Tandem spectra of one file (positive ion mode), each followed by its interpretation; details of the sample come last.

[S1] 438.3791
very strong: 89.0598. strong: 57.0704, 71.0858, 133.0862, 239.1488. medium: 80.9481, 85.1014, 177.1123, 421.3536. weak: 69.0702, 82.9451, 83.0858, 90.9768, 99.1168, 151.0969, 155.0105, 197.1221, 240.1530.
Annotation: C23H52NO6+; most likely C23H48O6 as [M+NH4]+. No structure assigned. Likely class: Organooxygen compounds. Estimated probability 0.98. tR 4.9 min.
Assigned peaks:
  57.0704 C4H9+
  71.0858 C5H11+
  85.1014 C6H13+
  239.1488 C10H23O6+
  421.3536 C23H49O6+ (NH3 lost)
Candidates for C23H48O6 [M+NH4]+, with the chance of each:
  2-[2-[2-[2-(2-tridecoxyethoxy)ethoxy]ethoxy]ethoxy]ethanol, CCCCCCCCCCCCCOCCOCCOCCOCCOCCO (0.30)
  other (0.70)

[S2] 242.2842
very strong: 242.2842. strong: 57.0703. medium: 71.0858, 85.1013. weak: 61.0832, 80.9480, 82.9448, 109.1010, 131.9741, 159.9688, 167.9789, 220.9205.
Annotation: Composition C16H36N+; not identified further. Likely class: Organonitrogen compounds. Estimated probability 1.00. tR 5.0 min.
Assigned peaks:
  57.0703 C4H9+
  71.0858 C5H11+
  85.1013 C6H13+
  242.2842 C16H36N+ (precursor)

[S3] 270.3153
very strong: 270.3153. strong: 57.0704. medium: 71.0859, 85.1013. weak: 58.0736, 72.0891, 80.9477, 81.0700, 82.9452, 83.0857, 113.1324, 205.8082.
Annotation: Composition C18H40N+; not identified further. Likely class: Organonitrogen compounds. Estimated probability 1.00. tR 5.0 min.
Assigned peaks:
  57.0704 C4H9+
  71.0859 C5H11+
  85.1013 C6H13+
  270.3153 C18H40N+ (precursor)

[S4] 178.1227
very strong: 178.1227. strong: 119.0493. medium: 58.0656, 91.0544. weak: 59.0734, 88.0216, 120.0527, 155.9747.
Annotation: Composition C11H16NO+; not identified further. Likely class: Benzene and substituted derivatives. Estimated probability 1.00. tR 5.1 min.
Assigned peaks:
  58.0656 C3H8N+
  91.0544 C7H7+ (C4H9NO lost)
  119.0493 C8H7O+ (C3H9N lost)
  178.1227 C11H16NO+ (precursor)
Candidates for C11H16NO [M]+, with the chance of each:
  (3-formylphenyl)methyl-trimethylazanium, C[N+](C)(C)Cc1cccc(C=O)c1 (0.34)
  (2-formylphenyl)methyl-trimethylazanium, C[N+](C)(C)Cc1ccccc1C=O (0.27)
  trimethyl(phenacyl)azanium, C[N+](C)(C)CC(=O)c1ccccc1 (0.16)
  (4-formylphenyl)methyl-trimethylazanium, C[N+](C)(C)Cc1ccc(C=O)cc1 (0.04)
  other (0.19)

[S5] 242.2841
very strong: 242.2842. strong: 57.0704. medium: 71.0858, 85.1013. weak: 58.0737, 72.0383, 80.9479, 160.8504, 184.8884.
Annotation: Composition C16H36N+; not identified further. Likely class: Organonitrogen compounds. Estimated probability 1.00. tR 5.2 min.
Assigned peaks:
  57.0704 C4H9+
  71.0858 C5H11+
  85.1013 C6H13+
  242.2842 C16H36N+ (precursor)

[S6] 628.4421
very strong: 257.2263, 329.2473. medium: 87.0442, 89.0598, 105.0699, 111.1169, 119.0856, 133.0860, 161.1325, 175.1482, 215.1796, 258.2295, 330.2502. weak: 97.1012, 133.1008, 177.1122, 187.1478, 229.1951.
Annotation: C34H62NO9+; most likely C34H58O9 as [M+NH4]+. No structure assigned. Likely class: Prenol lipids. Estimated probability 0.93. tR 5.3 min.
Assigned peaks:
  87.0442 C4H7O2+
  97.1012 C7H13+
  105.0699 C8H9+
  111.1169 C8H15+
  119.0856 C9H11+
  133.1008 C10H13+
  161.1325 C12H17+
  175.1482 C13H19+
  187.1478 C14H19+
  215.1796 C16H23+
  229.1951 C17H25+
  257.2263 C19H29+
  329.2473 C22H33O2+
Candidates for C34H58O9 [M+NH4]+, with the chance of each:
  CC(C)C1=CC2=CCC3C(C)(C(=O)OCCOCCOCCOCCOCCOCCOCCO)CCCC3(C)C2CC1 (in silico) (0.17)
  other (0.83)

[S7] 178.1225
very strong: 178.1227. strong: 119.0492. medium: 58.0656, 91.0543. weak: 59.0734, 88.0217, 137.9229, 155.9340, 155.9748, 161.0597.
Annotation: Composition C11H16NO+; not identified further. Likely class: Benzene and substituted derivatives. Estimated probability 1.00. tR 5.3 min.
Assigned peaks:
  58.0656 C3H8N+
  91.0543 C7H7+ (C4H9NO lost)
  119.0492 C8H7O+ (C3H9N lost)
  178.1227 C11H16NO+ (precursor)
Candidates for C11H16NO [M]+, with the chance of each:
  (3-formylphenyl)methyl-trimethylazanium, C[N+](C)(C)Cc1cccc(C=O)c1 (0.34)
  (2-formylphenyl)methyl-trimethylazanium, C[N+](C)(C)Cc1ccccc1C=O (0.27)
  trimethyl(phenacyl)azanium, C[N+](C)(C)CC(=O)c1ccccc1 (0.16)
  (4-formylphenyl)methyl-trimethylazanium, C[N+](C)(C)Cc1ccc(C=O)cc1 (0.04)
  other (0.19)

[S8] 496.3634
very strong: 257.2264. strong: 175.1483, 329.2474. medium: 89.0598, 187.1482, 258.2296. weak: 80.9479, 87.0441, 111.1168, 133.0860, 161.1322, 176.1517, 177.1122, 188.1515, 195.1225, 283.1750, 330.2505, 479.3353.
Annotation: C28H50NO6+; most likely C28H46O6 as [M+NH4]+. No structure assigned. Likely class: Prenol lipids. Estimated probability 0.91. tR 5.4 min.
Assigned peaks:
  161.1322 C12H17+
  175.1483 C13H19+
  187.1482 C14H19+
  257.2264 C19H29+
Candidates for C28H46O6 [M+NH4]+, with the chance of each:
  CC(C)C1=CC2=CCC3C(C)(C(=O)OCCOCCOCCOCCO)CCCC3(C)C2CC1 (in silico) (0.07)
  C=CC1(C)CCC2C(=CCC3C(C)(C(=O)OCCOCCOCCOCCO)CCCC23C)C1 (in silico) (0.06)
  other (0.87)

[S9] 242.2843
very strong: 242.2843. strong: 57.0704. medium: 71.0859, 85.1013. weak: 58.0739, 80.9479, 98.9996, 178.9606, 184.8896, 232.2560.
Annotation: Composition C16H36N+; not identified further. Likely class: Organonitrogen compounds. Estimated probability 1.00. tR 5.4 min.
Assigned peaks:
  57.0704 C4H9+
  71.0859 C5H11+
  85.1013 C6H13+
  242.2843 C16H36N+ (precursor)

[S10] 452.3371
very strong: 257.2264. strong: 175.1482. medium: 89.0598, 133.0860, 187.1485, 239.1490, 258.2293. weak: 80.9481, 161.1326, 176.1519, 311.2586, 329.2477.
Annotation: C26H46NO5+; most likely C26H42O5 as [M+NH4]+. No structure assigned. Likely class: Prenol lipids. Estimated probability 0.94. tR 5.4 min.
Assigned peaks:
  161.1326 C12H17+
  175.1482 C13H19+
  187.1485 C14H19+
  257.2264 C19H29+
Candidates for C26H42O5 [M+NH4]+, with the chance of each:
  CC(C)C1=CC2=C(CC1)C1(C)CCCC(C)(C(=O)OCCOCCOCCO)C1CC2 (0.39)
  C=CC1(C)CCC2C(=CCC3C(C)(C(=O)OCCOCCOCCO)CCCC23C)C1 (0.17)
  other (0.44)

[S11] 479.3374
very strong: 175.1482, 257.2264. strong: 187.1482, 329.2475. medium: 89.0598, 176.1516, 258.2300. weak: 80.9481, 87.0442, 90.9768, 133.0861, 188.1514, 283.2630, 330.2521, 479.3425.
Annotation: C28H47O6+; most likely C28H46O6 as [M+H]+. No structure assigned. Likely class: Prenol lipids. Estimated probability 0.99. tR 5.4 min.
Assigned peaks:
  87.0442 C4H7O2+
  175.1482 C13H19+
  187.1482 C14H19+
  257.2264 C19H29+
  283.2630 C18H35O2+
  329.2475 C22H33O2+
  479.3425 C28H47O6+ (precursor)
Candidates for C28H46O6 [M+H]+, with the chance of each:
  CC(C)C1=CC2=C(CC1)C1(C)CCCC(C)(C(=O)OCCOCCOCCOCCO)C1CC2 (in silico) (0.15)
  other (0.85)

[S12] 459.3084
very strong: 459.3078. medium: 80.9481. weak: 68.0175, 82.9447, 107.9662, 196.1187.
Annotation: Not annotated. tR 5.5 min.

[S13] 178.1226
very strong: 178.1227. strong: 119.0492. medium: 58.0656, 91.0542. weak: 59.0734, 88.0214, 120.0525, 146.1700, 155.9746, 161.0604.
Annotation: Composition C11H16NO+; not identified further. Likely class: Benzene and substituted derivatives. Estimated probability 1.00. tR 5.5 min.
Assigned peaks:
  58.0656 C3H8N+
  91.0542 C7H7+ (C4H9NO lost)
  119.0492 C8H7O+ (C3H9N lost)
  178.1227 C11H16NO+ (precursor)
Candidates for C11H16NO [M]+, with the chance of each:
  (3-formylphenyl)methyl-trimethylazanium, C[N+](C)(C)Cc1cccc(C=O)c1 (0.34)
  (2-formylphenyl)methyl-trimethylazanium, C[N+](C)(C)Cc1ccccc1C=O (0.27)
  trimethyl(phenacyl)azanium, C[N+](C)(C)CC(=O)c1ccccc1 (0.16)
  (4-formylphenyl)methyl-trimethylazanium, C[N+](C)(C)Cc1ccc(C=O)cc1 (0.04)
  other (0.19)

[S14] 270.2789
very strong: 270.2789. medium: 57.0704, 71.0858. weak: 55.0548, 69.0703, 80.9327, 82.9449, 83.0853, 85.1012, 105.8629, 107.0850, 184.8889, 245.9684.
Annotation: Composition C17H36NO+; not identified further. Estimated probability 1.00. tR 5.6 min.
Assigned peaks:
  55.0548 C4H7+
  57.0704 C4H9+
  69.0703 C5H9+
  71.0858 C5H11+
  83.0853 C6H11+
  85.1012 C6H13+
  107.0850 C8H11+
  270.2789 C17H36NO+ (precursor)

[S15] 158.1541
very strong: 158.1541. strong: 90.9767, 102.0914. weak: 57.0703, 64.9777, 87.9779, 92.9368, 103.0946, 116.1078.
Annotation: C9H20NO+; most likely C9H19NO as [M+H]+. No structure assigned. Estimated probability 0.99. tR 5.7 min.
Assigned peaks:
  57.0703 C4H9+
  102.0914 C5H12NO+ (C4H8 lost)
  158.1541 C9H20NO+ (precursor)
Candidates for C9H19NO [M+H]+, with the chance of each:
  3-methyl-N-(2-methylpropyl)butanamide, CC(C)CNC(=O)CC(C)C (0.04)
  N,N-dibutylformamide, CCCCN(C=O)CCCC (0.04)
  N-(2-methylpropyl)pentanamide, CCCCC(=O)NCC(C)C (0.04)
  other (0.88)

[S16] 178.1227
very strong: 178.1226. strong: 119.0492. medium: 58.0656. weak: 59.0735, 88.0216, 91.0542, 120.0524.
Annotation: Composition C11H16NO+; not identified further. Likely class: Benzene and substituted derivatives. Estimated probability 1.00. tR 5.7 min.
Assigned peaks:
  58.0656 C3H8N+
  91.0542 C7H7+ (C4H9NO lost)
  119.0492 C8H7O+ (C3H9N lost)
  178.1226 C11H16NO+ (precursor)
Candidates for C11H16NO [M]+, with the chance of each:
  (3-formylphenyl)methyl-trimethylazanium, C[N+](C)(C)Cc1cccc(C=O)c1 (0.34)
  (2-formylphenyl)methyl-trimethylazanium, C[N+](C)(C)Cc1ccccc1C=O (0.27)
  trimethyl(phenacyl)azanium, C[N+](C)(C)CC(=O)c1ccccc1 (0.16)
  (4-formylphenyl)methyl-trimethylazanium, C[N+](C)(C)Cc1ccc(C=O)cc1 (0.04)
  other (0.19)

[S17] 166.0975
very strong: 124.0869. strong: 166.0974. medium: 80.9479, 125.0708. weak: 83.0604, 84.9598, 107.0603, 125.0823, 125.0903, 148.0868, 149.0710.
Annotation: C8H12N3O+; most likely C8H11N3O as [M+H]+. No structure assigned. Estimated probability 0.87. tR 5.7 min.
Assigned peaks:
  83.0604 C4H7N2+ (C4H5NO lost)
  107.0603 C6H7N2+ (C2H5NO lost)
  124.0869 C6H10N3+ (C2H2O lost)
  125.0708 C6H9N2O+ (C2H3N lost)
  148.0868 C8H10N3+ (H2O lost)
  166.0974 C8H12N3O+ (precursor)
Candidates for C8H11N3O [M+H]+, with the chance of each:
  N-(2,5-dimethylpyrimidin-4-yl)acetamide, CC(=O)Nc1nc(C)ncc1C (in silico) (0.09)
  CC(=O)Nc1cnc(C)nc1C (in silico) (0.04)
  CC(=O)Nc1nc(C)cnc1C (in silico) (0.04)
  other (0.83)

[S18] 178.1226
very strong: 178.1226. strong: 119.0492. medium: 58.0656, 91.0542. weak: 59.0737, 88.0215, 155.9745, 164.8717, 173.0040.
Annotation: Composition C11H16NO+; not identified further. Likely class: Benzene and substituted derivatives. Estimated probability 1.00. tR 5.9 min.
Assigned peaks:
  58.0656 C3H8N+
  91.0542 C7H7+ (C4H9NO lost)
  119.0492 C8H7O+ (C3H9N lost)
  178.1226 C11H16NO+ (precursor)
Candidates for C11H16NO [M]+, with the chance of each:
  (3-formylphenyl)methyl-trimethylazanium, C[N+](C)(C)Cc1cccc(C=O)c1 (0.34)
  (2-formylphenyl)methyl-trimethylazanium, C[N+](C)(C)Cc1ccccc1C=O (0.27)
  trimethyl(phenacyl)azanium, C[N+](C)(C)CC(=O)c1ccccc1 (0.16)
  (4-formylphenyl)methyl-trimethylazanium, C[N+](C)(C)Cc1ccc(C=O)cc1 (0.04)
  other (0.19)

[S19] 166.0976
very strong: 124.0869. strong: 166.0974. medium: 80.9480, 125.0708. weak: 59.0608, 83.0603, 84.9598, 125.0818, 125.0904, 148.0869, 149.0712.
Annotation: Composition C8H12N3O+; not identified further. Estimated probability 0.99. tR 5.9 min.
Assigned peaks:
  83.0603 C4H7N2+ (C4H5NO lost)
  124.0869 C6H10N3+ (C2H2O lost)
  125.0708 C6H9N2O+ (C2H3N lost)
  148.0869 C8H10N3+ (H2O lost)
  149.0712 C8H9N2O+ (NH3 lost)
  166.0974 C8H12N3O+ (precursor)

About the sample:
Sample origin: Leptospira
MS platform: Q Exactive
Preparation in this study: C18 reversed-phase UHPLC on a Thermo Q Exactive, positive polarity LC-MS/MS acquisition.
Run details: method: C18 RP-UHPLC Q Exactive positive mode; medium: EMJH medium
